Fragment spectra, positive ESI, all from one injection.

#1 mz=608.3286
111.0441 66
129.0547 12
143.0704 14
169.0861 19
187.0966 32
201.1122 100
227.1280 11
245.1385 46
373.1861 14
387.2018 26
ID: Ion C28H50NO13+, likely [M+NH4]+ of C28H46O13; structure open. RT = 9.6 min

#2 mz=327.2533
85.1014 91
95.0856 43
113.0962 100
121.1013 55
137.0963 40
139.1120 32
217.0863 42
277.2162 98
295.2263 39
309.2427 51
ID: Ion C19H35O4+, likely [M+H]+ of C19H34O4; structure open. RT = 9.6 min

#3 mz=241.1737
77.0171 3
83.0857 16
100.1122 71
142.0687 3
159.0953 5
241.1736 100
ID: Fragments: 100.1122 C6H14N+, 83.0857 C6H11+. Neutral formula C13H24N2S ([M+H]+); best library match N,N'-Dicyclohexylthiourea, SMILES S=C(NC1CCCCC1)NC1CCCCC1. RT = 9.7 min

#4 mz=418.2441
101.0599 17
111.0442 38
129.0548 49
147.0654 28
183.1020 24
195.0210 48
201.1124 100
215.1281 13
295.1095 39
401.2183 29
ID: The ion is C20H36NO8+. RT = 9.5 min

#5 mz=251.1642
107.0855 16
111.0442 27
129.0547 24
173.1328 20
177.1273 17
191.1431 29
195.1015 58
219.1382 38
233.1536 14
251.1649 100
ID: Peaks explained: 219.1382 C14H19O2+, 195.1015 C11H15O3+, 191.1431 C13H19O+, 173.1328 C13H17+, 129.0547 C6H9O3+, 111.0442 C6H7O2+. Ion C15H23O3+, likely [M+H]+ of C15H22O3; structure open. RT = 9.8 min

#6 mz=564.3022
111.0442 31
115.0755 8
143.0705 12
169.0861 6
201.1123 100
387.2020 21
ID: The ion is C26H46NO12+. Likely class: Carboxylic acids and derivatives. RT = 10.0 min

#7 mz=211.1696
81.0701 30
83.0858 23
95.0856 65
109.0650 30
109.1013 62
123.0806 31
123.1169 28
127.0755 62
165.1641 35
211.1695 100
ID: Main product ions: 109.1013 C8H13+, 95.0856 C7H11+. Ion C13H23O2+, likely [M+H]+ of C13H22O2; structure open. RT = 10.1 min.
Possible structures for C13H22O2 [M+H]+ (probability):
  2-heptyl-3,4-dimethyl-2H-furan-5-one, CCCCCCCC1OC(=O)C(C)=C1C: 17%
  5-methyl-3-(5-methylheptyl)furan-2(5H)-one, CCC(C)CCCCC1=CC(C)OC1=O: 4%
  3-nonylideneoxolan-2-one, CCCCCCCCC=C1CCOC1=O: 3%
  something else: 76%

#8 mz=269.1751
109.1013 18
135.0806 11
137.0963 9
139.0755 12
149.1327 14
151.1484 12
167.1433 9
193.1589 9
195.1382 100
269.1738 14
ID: Ion C15H25O4+, likely [M+H]+ of C15H24O4; structure open. RT = 9.8 min

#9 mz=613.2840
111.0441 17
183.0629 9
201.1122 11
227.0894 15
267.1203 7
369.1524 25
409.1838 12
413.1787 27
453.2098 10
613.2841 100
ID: Main product ions: 413.1787 C18H30NaO9+, 369.1524 C16H26NaO8+, 111.0441 C6H7O2+. Ion C28H46NaO13+, likely [M+Na]+ of C28H46O13; structure open. RT = 9.6 min

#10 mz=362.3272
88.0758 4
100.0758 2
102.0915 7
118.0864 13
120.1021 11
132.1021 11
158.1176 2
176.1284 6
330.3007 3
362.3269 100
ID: Fragment formulas: 176.1284 C8H18NO3+, 132.1021 C6H14NO2+, 120.1021 C5H14NO2+, 118.0864 C5H12NO2+, 102.0915 C5H12NO+, 88.0758 C4H10NO+. The ion is C20H44NO4+. RT = 9.7 min

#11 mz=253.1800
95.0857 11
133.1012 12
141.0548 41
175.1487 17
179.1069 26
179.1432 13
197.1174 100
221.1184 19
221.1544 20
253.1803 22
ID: Main product ions: 197.1174 C11H17O3+, 179.1069 C11H15O2+, 141.0548 C7H9O3+. Ion C15H25O3+, likely [M+H]+ of C15H24O3; structure open. RT = 9.9 min

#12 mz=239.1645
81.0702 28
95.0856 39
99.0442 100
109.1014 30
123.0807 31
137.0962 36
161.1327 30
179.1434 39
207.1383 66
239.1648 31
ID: Fragments: 207.1383 C13H19O2+, 179.1434 C12H19O+, 137.0962 C9H13O+, 123.0807 C8H11O+, 99.0442 C5H7O2+, 95.0856 C7H11+. The ion is C14H23O3+. RT = 9.9 min

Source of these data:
Source given for the study: environmental samples
MS platform: Q Exactive
Material: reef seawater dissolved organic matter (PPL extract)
Setting: coral reef, Moorea
Extract: solid-phase extraction (PPL)
Data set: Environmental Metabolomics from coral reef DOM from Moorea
